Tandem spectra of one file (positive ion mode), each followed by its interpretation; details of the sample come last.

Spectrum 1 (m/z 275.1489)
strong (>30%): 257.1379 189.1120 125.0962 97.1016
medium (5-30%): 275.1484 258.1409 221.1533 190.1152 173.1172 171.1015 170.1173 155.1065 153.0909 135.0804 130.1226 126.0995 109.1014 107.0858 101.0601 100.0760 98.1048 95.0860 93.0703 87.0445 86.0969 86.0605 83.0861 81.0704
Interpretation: Ion C13H23O6+; neutral C13H22O6, RDBE 3; structure open. Retention time: 144 s.
Peaks: m/z 81.0704 C6H9+ | m/z 83.0861 C6H11+ | m/z 87.0445 C4H7O2+ | m/z 93.0703 C7H9+ | m/z 95.0860 C7H11+ | m/z 97.1016 C7H13+ | m/z 101.0601 C5H9O2+ | m/z 107.0858 C8H11+ | m/z 109.1014 C8H13+ | m/z 135.0804 C9H11O+ | m/z 153.0909 C9H13O2+ | m/z 155.1065 C9H15O2+ | m/z 171.1015 C9H15O3+ | m/z 173.1172 C9H17O3+ | m/z 189.1120 C9H17O4+ (loss of C4H6O2) | m/z 257.1379 C13H21O5+ (loss of H2O) | m/z 275.1484 C13H23O6+ precursor

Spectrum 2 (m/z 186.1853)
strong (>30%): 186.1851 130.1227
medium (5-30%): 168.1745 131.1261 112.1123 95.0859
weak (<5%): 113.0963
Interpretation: Ion formula C11H24NO+; adduct and structure open. Retention time: 150 s.
Peaks: m/z 95.0859 C7H11+ (loss of C4H13NO) | m/z 112.1123 C7H14N+ (loss of C4H10O) | m/z 113.0963 C7H13O+ (loss of C4H11N) | m/z 130.1227 C7H16NO+ (loss of C4H8) | m/z 168.1745 C11H22N+ (loss of H2O) | m/z 186.1851 C11H24NO+ precursor

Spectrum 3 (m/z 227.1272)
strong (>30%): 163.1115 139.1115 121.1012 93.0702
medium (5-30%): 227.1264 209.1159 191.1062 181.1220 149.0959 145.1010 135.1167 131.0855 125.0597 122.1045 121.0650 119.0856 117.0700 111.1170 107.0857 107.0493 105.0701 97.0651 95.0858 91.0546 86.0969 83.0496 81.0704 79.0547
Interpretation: Ion formula C12H19O4+; adduct and structure open. Retention time: 143 s.
Peaks: m/z 79.0547 C6H7+ | m/z 81.0704 C6H9+ | m/z 83.0496 C5H7O+ | m/z 91.0546 C7H7+ | m/z 93.0702 C7H9+ | m/z 95.0858 C7H11+ | m/z 97.0651 C6H9O+ | m/z 105.0701 C8H9+ | m/z 107.0493 C7H7O+ | m/z 107.0857 C8H11+ | m/z 111.1170 C8H15+ | m/z 117.0700 C9H9+ | m/z 119.0856 C9H11+ | m/z 121.0650 C8H9O+ | m/z 125.0597 C7H9O2+ | m/z 131.0855 C10H11+ (loss of C2H8O4) | m/z 135.1167 C10H15+ (loss of C2H4O4) | m/z 139.1115 C9H15O+ (loss of C3H4O3) | m/z 145.1010 C11H13+ (loss of CH6O4) | m/z 149.0959 C10H13O+ (loss of C2H6O3) | m/z 163.1115 C11H15O+ (loss of CH2O2 + H2O) | m/z 181.1220 C11H17O2+ (loss of CH2O2) | m/z 191.1062 C12H15O2+ (loss of 2 H2O) | m/z 227.1264 C12H19O4+ precursor

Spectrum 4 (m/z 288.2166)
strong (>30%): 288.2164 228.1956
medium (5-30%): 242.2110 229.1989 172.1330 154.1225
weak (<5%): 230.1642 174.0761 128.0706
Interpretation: Ion formula C15H30NO4+; adduct and structure open. Retention time: 150 s.
Peaks: m/z 128.0706 C6H10NO2+ | m/z 154.1225 C9H16NO+ | m/z 172.1330 C9H18NO2+ | m/z 174.0761 C7H12NO4+ | m/z 228.1956 C13H26NO2+ (loss of C2H4O2) | m/z 242.2110 C14H28NO2+ (loss of CH2O2) | m/z 288.2164 C15H30NO4+ precursor

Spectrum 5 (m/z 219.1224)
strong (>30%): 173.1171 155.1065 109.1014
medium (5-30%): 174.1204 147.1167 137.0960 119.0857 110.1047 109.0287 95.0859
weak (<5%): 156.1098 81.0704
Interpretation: C10H19O5+; most likely C10H18O5 as [M+H]+. No structure assigned. Retention time: 150 s.
Peaks: m/z 81.0704 C6H9+ | m/z 95.0859 C7H11+ | m/z 109.0287 C6H5O2+ | m/z 109.1014 C8H13+ | m/z 119.0857 C9H11+ | m/z 137.0960 C9H13O+ (loss of CH6O4) | m/z 155.1065 C9H15O2+ (loss of CH2O2 + H2O) | m/z 173.1171 C9H17O3+ (loss of CH2O2)
Candidates for C10H18O5 [M+H]+, with the chance of each: 2-Hydroxydecanedioic acid, O=C(O)CCCCCCCC(O)C(=O)O: 0.44 | none of these: 0.56

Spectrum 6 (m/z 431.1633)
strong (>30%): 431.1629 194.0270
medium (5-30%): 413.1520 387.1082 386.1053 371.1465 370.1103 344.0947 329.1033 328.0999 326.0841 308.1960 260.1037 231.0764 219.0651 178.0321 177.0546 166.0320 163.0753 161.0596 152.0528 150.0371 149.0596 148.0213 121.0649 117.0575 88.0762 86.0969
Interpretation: C22H27N2O5S+; most likely C22H26N2O5S as [M+H]+. No structure assigned. Likely class: Benzothiazepines. Retention time: 153 s.
Peaks: m/z 86.0969 C5H12N+ | m/z 88.0762 C4H10NO+ | m/z 117.0575 C8H7N+• | m/z 121.0649 C8H9O+ | m/z 148.0213 C8H6NS+ | m/z 149.0596 C9H9O2+ | m/z 150.0371 C8H8NS+ | m/z 152.0528 C8H10NS+ | m/z 161.0596 C10H9O2+ | m/z 163.0753 C10H11O2+ | m/z 166.0320 C8H8NOS+ | m/z 177.0546 C10H9O3+ | m/z 178.0321 C9H8NOS+ | m/z 194.0270 C9H8NO2S+ | m/z 219.0651 C12H11O4+ | m/z 231.0764 C12H11N2O3+ | m/z 260.1037 C15H16O4+• | m/z 326.0841 C18H16NO3S+ | m/z 328.0999 C18H18NO3S+ | m/z 344.0947 C18H18NO4S+ (loss of C4H9NO) | m/z 370.1103 C20H20NO4S+ (loss of C2H7NO) | m/z 386.1053 C20H20NO5S+ (loss of C2H7N) | m/z 413.1520 C22H25N2O4S+ (loss of H2O) | m/z 431.1629 C22H27N2O5S+ precursor
Candidates for C22H26N2O5S [M+H]+, with the chance of each: COc1ccc(C2C(OC(C)=O)C(=O)N(CCN(C)C)c3ccccc3S2=O)cc1: 0.26 | COc1ccc(C2Sc3ccccc3N(CC[N+](C)(C)[O-])C(=O)C2OC(C)=O)cc1: 0.07 | none of these: 0.67

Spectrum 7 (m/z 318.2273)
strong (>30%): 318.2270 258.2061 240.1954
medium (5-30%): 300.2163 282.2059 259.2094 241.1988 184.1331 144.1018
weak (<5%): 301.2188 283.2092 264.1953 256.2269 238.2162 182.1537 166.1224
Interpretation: C16H32NO5+; most likely C16H31NO5 as [M+H]+. No structure assigned. Retention time: 146 s.
Peaks: m/z 144.1018 C7H14NO2+ | m/z 166.1224 C10H16NO+ | m/z 182.1537 C11H20NO+ | m/z 184.1331 C10H18NO2+ | m/z 238.2162 C15H28NO+ (loss of CH4O4) | m/z 240.1954 C14H26NO2+ (loss of C2H6O3) | m/z 256.2269 C15H30NO2+ (loss of CH2O3) | m/z 258.2061 C14H28NO3+ (loss of C2H4O2) | m/z 264.1953 C16H26NO2+ (loss of 3 H2O) | m/z 282.2059 C16H28NO3+ (loss of 2 H2O) | m/z 300.2163 C16H30NO4+ (loss of H2O) | m/z 318.2270 C16H32NO5+ precursor

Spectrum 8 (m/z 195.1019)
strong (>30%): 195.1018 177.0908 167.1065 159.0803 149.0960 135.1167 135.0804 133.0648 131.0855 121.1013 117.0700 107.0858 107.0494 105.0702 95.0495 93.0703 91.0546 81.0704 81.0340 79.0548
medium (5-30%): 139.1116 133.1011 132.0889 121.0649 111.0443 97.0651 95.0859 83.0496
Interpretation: Ion formula C11H15O3+; adduct and structure open. Retention time: 146 s.
Peaks: m/z 79.0548 C6H7+ | m/z 81.0340 C5H5O+ | m/z 81.0704 C6H9+ | m/z 83.0496 C5H7O+ | m/z 91.0546 C7H7+ | m/z 93.0703 C7H9+ | m/z 95.0495 C6H7O+ | m/z 95.0859 C7H11+ | m/z 97.0651 C6H9O+ (loss of C5H6O2) | m/z 105.0702 C8H9+ (loss of C3H6O3) | m/z 107.0494 C7H7O+ (loss of C4H8O2) | m/z 107.0858 C8H11+ (loss of C3H4O3) | m/z 111.0443 C6H7O2+ (loss of C5H8O) | m/z 117.0700 C9H9+ (loss of C2H6O3) | m/z 121.0649 C8H9O+ (loss of C3H6O2) | m/z 131.0855 C10H11+ (loss of CH2O2 + H2O) | m/z 133.0648 C9H9O+ (loss of C2H6O2) | m/z 135.0804 C9H11O+ (loss of C2H4O2) | m/z 139.1116 C9H15O+ (loss of C2O2) | m/z 149.0960 C10H13O+ (loss of CH2O2) | m/z 159.0803 C11H11O+ (loss of 2 H2O) | m/z 167.1065 C10H15O2+ (loss of CO) | m/z 177.0908 C11H13O2+ (loss of H2O) | m/z 195.1018 C11H15O3+ precursor

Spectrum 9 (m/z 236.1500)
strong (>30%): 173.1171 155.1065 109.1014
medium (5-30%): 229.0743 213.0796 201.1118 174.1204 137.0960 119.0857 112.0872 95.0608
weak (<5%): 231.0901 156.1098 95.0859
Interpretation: C10H22NO5+; most likely C10H18O5 as [M+NH4]+. No structure assigned. Retention time: 149 s.
Peaks: m/z 95.0859 C7H11+ | m/z 109.1014 C8H13+ | m/z 119.0857 C9H11+ | m/z 137.0960 C9H13O+ (loss of CH9NO4) | m/z 155.1065 C9H15O2+ (loss of CH7NO3) | m/z 173.1171 C9H17O3+ (loss of CH5NO2) | m/z 201.1118 C10H17O4+ (loss of H2O + NH3)
Candidates for C10H18O5 [M+NH4]+, with the chance of each: 2-Hydroxydecanedioic acid, O=C(O)CCCCCCCC(O)C(=O)O: 0.24 | none of these: 0.76

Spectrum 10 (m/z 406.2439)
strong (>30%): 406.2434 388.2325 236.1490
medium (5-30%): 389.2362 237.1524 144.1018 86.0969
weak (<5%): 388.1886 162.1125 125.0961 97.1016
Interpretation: C19H36NO8+; most likely C19H35NO8 as [M+H]+. No structure assigned. Likely class: Fatty Acyls. Retention time: 147 s.
Peaks: m/z 86.0969 C5H12N+ | m/z 97.1016 C7H13+ | m/z 144.1018 C7H14NO2+ | m/z 162.1125 C7H16NO3+ | m/z 236.1490 C10H22NO5+ | m/z 388.2325 C19H34NO7+ (loss of H2O) | m/z 406.2434 C19H36NO8+ precursor

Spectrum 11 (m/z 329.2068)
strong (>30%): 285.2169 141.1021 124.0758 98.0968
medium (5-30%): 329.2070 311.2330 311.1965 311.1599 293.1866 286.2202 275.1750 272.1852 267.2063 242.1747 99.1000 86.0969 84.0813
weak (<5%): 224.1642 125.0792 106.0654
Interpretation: C16H29N2O5+; most likely C16H28N2O5 as [M+H]+. No structure assigned. Retention time: 142 s.
Peaks: m/z 84.0813 C5H10N+ | m/z 86.0969 C5H12N+ | m/z 98.0968 C6H12N+ | m/z 106.0654 C7H8N+ | m/z 124.0758 C7H10NO+ | m/z 141.1021 C7H13N2O+ | m/z 224.1642 C13H22NO2+ | m/z 242.1747 C13H24NO3+ (loss of C3H5NO2) | m/z 267.2063 C15H27N2O2+ (loss of CH2O3) | m/z 272.1852 C14H26NO4+ (loss of C2H3NO) | m/z 275.1750 C16H23N2O2+ (loss of 3 H2O) | m/z 285.2169 C15H29N2O3+ (loss of CO2) | m/z 293.1866 C16H25N2O3+ (loss of 2 H2O) | m/z 311.1965 C16H27N2O4+ (loss of H2O) | m/z 329.2070 C16H29N2O5+ precursor

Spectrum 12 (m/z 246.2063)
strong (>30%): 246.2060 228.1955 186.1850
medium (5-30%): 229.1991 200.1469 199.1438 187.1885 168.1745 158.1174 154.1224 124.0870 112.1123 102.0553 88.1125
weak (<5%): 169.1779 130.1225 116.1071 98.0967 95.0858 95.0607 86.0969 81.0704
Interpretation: C13H28NO3+; most likely C13H27NO3 as [M+H]+. No structure assigned. Retention time: 148 s.
Peaks: m/z 81.0704 C6H9+ | m/z 86.0969 C5H12N+ | m/z 88.1125 C5H14N+ | m/z 95.0858 C7H11+ | m/z 98.0967 C6H12N+ | m/z 102.0553 C4H8NO2+ | m/z 112.1123 C7H14N+ | m/z 116.1071 C6H14NO+ | m/z 130.1225 C7H16NO+ | m/z 158.1174 C8H16NO2+ (loss of C5H12O) | m/z 168.1745 C11H22N+ (loss of C2H6O3) | m/z 186.1850 C11H24NO+ (loss of C2H4O2) | m/z 228.1955 C13H26NO2+ (loss of H2O) | m/z 246.2060 C13H28NO3+ precursor

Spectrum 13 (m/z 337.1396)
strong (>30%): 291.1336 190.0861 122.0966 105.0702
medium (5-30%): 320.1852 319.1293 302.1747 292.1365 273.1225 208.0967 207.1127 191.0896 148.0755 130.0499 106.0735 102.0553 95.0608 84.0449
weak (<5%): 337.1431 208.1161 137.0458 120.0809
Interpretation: C16H21N2O6+; most likely C16H20N2O6 as [M+H]+. No structure assigned. Likely class: Carboxylic acids and derivatives. Retention time: 148 s.
Peaks: m/z 84.0449 C4H6NO+ | m/z 95.0608 C5H7N2+ | m/z 102.0553 C4H8NO2+ | m/z 105.0702 C8H9+ | m/z 120.0809 C8H10N+ | m/z 122.0966 C8H12N+ | m/z 130.0499 C5H8NO3+ | m/z 148.0755 C9H10NO+ | m/z 190.0861 C11H12NO2+ | m/z 207.1127 C11H15N2O2+ | m/z 208.0967 C11H14NO3+ | m/z 291.1336 C15H19N2O4+ (loss of CH2O2) | m/z 319.1293 C16H19N2O5+ (loss of H2O) | m/z 337.1431 C16H21N2O6+ precursor
Candidates for C16H20N2O6 [M+H]+, with the chance of each: O=C(O)CCC(NC(=O)CC(=O)NCCc1ccccc1)C(=O)O (in silico): 0.19 | none of these: 0.81

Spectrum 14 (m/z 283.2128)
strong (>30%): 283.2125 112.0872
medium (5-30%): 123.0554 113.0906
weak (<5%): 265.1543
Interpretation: Ion formula probably C14H27N4O2+. Retention time: 145 s.
Peaks: m/z 112.0872 C5H10N3+ | m/z 123.0554 C6H7N2O+ | m/z 283.2125 C14H27N4O2+ precursor

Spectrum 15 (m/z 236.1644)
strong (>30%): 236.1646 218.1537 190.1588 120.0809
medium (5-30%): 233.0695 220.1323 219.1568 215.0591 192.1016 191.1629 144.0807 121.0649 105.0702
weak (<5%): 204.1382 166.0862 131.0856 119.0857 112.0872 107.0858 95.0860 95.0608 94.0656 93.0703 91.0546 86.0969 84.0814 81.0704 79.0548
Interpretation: Ion formula C14H22NO2+; adduct and structure open. Retention time: 144 s.
Peaks: m/z 79.0548 C6H7+ | m/z 81.0704 C6H9+ | m/z 84.0814 C5H10N+ | m/z 86.0969 C5H12N+ | m/z 91.0546 C7H7+ | m/z 93.0703 C7H9+ | m/z 94.0656 C6H8N+ | m/z 95.0860 C7H11+ | m/z 105.0702 C8H9+ | m/z 107.0858 C8H11+ | m/z 119.0857 C9H11+ | m/z 120.0809 C8H10N+ | m/z 121.0649 C8H9O+ | m/z 131.0856 C10H11+ | m/z 166.0862 C9H12NO2+ (loss of C5H10) | m/z 190.1588 C13H20N+ (loss of CH2O2) | m/z 192.1016 C11H14NO2+ (loss of C3H8) | m/z 204.1382 C13H18NO+ (loss of CH4O) | m/z 218.1537 C14H20NO+ (loss of H2O) | m/z 236.1646 C14H22NO2+ precursor

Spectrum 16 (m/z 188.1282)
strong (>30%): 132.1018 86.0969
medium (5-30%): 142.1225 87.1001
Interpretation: Ion formula C9H18NO3+; adduct and structure open. Likely class: Carboxylic acids and derivatives. Retention time: 147 s.
Peaks: m/z 86.0969 C5H12N+ | m/z 132.1018 C6H14NO2+ (loss of C3H4O) | m/z 142.1225 C8H16NO+ (loss of CH2O2)

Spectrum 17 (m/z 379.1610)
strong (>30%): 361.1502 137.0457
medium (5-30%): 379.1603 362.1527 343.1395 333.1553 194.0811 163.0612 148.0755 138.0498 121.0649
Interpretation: C17H23N4O6+; most likely C17H22N4O6 as [M+H]+. No structure assigned. Retention time: 153 s.
Peaks: m/z 121.0649 C8H9O+ | m/z 137.0457 C5H5N4O+ | m/z 148.0755 C9H10NO+ | m/z 194.0811 C10H12NO3+ | m/z 333.1553 C16H21N4O4+ (loss of CH2O2) | m/z 343.1395 C17H19N4O4+ (loss of 2 H2O) | m/z 361.1502 C17H21N4O5+ (loss of H2O) | m/z 379.1603 C17H23N4O6+ precursor

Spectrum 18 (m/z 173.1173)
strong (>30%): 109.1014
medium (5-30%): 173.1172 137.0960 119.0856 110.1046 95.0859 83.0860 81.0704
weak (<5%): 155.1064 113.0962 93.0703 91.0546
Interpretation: Ion formula C9H17O3+; adduct and structure open. Possibly formed in the source. Retention time: 151 s.
Peaks: m/z 81.0704 C6H9+ (loss of C3H8O3) | m/z 83.0860 C6H11+ (loss of C3H6O3) | m/z 91.0546 C7H7+ (loss of C2H10O3) | m/z 93.0703 C7H9+ (loss of C2H8O3) | m/z 95.0859 C7H11+ (loss of C2H6O3) | m/z 109.1014 C8H13+ (loss of CH2O2 + H2O) | m/z 113.0962 C7H13O+ (loss of C2H4O2) | m/z 119.0856 C9H11+ (loss of 3 H2O) | m/z 137.0960 C9H13O+ (loss of 2 H2O) | m/z 155.1064 C9H15O2+ (loss of H2O) | m/z 173.1172 C9H17O3+ precursor

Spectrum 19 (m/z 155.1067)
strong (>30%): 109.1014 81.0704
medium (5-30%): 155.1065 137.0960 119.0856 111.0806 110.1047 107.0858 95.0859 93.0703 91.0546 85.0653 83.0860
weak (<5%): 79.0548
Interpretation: Ion formula C9H15O2+; adduct and structure open. Possibly formed in the source. Retention time: 149 s.
Peaks: m/z 79.0548 C6H7+ (loss of C3H8O2) | m/z 81.0704 C6H9+ (loss of C3H6O2) | m/z 83.0860 C6H11+ (loss of C3H4O2) | m/z 85.0653 C5H9O+ (loss of C4H6O) | m/z 91.0546 C7H7+ (loss of C2H8O2) | m/z 93.0703 C7H9+ (loss of C2H6O2) | m/z 95.0859 C7H11+ (loss of C2H4O2) | m/z 107.0858 C8H11+ (loss of CH4O2) | m/z 109.1014 C8H13+ (loss of CH2O2) | m/z 111.0806 C7H11O+ (loss of C2H4O) | m/z 119.0856 C9H11+ (loss of 2 H2O) | m/z 137.0960 C9H13O+ (loss of H2O) | m/z 155.1065 C9H15O2+ precursor

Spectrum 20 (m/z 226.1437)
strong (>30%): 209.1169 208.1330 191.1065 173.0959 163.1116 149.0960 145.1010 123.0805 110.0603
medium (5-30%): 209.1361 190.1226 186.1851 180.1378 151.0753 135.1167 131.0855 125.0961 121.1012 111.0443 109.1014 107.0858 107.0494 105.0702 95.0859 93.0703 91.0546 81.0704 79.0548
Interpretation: Ion formula C12H20NO3+; adduct and structure open. Retention time: 153 s.
Peaks: m/z 79.0548 C6H7+ | m/z 81.0704 C6H9+ | m/z 91.0546 C7H7+ | m/z 93.0703 C7H9+ | m/z 95.0859 C7H11+ | m/z 105.0702 C8H9+ | m/z 107.0494 C7H7O+ | m/z 107.0858 C8H11+ | m/z 109.1014 C8H13+ | m/z 110.0603 C6H8NO+ | m/z 111.0443 C6H7O2+ | m/z 123.0805 C8H11O+ | m/z 131.0855 C10H11+ (loss of C2H9NO3) | m/z 135.1167 C10H15+ (loss of C2H5NO3) | m/z 145.1010 C11H13+ (loss of CH7NO3) | m/z 149.0960 C10H13O+ (loss of C2H7NO2) | m/z 151.0753 C9H11O2+ (loss of C3H9NO) | m/z 163.1116 C11H15O+ (loss of CH5NO2) | m/z 173.0959 C12H13O+ (loss of 2 H2O + NH3) | m/z 180.1378 C11H18NO+ (loss of CH2O2) | m/z 190.1226 C12H16NO+ (loss of 2 H2O) | m/z 191.1065 C12H15O2+ (loss of H2O + NH3) | m/z 208.1330 C12H18NO2+ (loss of H2O) | m/z 209.1169 C12H17O3+ (loss of NH3)

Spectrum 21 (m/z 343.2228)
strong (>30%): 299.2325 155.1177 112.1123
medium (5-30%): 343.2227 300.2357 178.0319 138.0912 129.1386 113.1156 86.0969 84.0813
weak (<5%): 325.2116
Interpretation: Ion formula probably C17H31N2O5+. Retention time: 150 s.
Peaks: m/z 84.0813 C5H10N+ | m/z 86.0969 C5H12N+ | m/z 112.1123 C7H14N+ | m/z 129.1386 C7H17N2+ | m/z 138.0912 C8H12NO+ | m/z 155.1177 C8H15N2O+ | m/z 299.2325 C16H31N2O3+ (loss of CO2) | m/z 325.2116 C17H29N2O4+ (loss of H2O) | m/z 343.2227 C17H31N2O5+ precursor

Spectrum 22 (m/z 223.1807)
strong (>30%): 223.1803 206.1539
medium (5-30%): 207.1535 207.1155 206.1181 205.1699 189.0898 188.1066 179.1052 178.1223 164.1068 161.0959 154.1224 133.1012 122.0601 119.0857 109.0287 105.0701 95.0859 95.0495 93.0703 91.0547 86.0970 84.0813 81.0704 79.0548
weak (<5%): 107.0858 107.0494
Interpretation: Ion formula probably C13H23N2O+. Retention time: 145 s.
Peaks: m/z 79.0548 C6H7+ | m/z 81.0704 C6H9+ | m/z 84.0813 C5H10N+ | m/z 86.0970 C5H12N+ | m/z 91.0547 C7H7+ | m/z 93.0703 C7H9+ | m/z 95.0495 C6H7O+ | m/z 95.0859 C7H11+ | m/z 105.0701 C8H9+ | m/z 107.0494 C7H7O+ | m/z 107.0858 C8H11+ | m/z 119.0857 C9H11+ | m/z 122.0601 C7H8NO+ | m/z 154.1224 C9H16NO+ (loss of C4H7N) | m/z 164.1068 C10H14NO+ (loss of C3H9N) | m/z 178.1223 C11H16NO+ (loss of C2H7N) | m/z 205.1699 C13H21N2+ (loss of H2O) | m/z 206.1539 C13H20NO+ (loss of NH3) | m/z 223.1803 C13H23N2O+ precursor

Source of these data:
Study organism: Homo sapiens
Mass spectrometer: Q Exactive
Preparation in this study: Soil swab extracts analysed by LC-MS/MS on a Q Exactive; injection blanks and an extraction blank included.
Material: soil beneath corpse left hip
Time: 14 days since placement
Health: post rupture
Treatment: corpse decomposition
Setting: pine forest
Title: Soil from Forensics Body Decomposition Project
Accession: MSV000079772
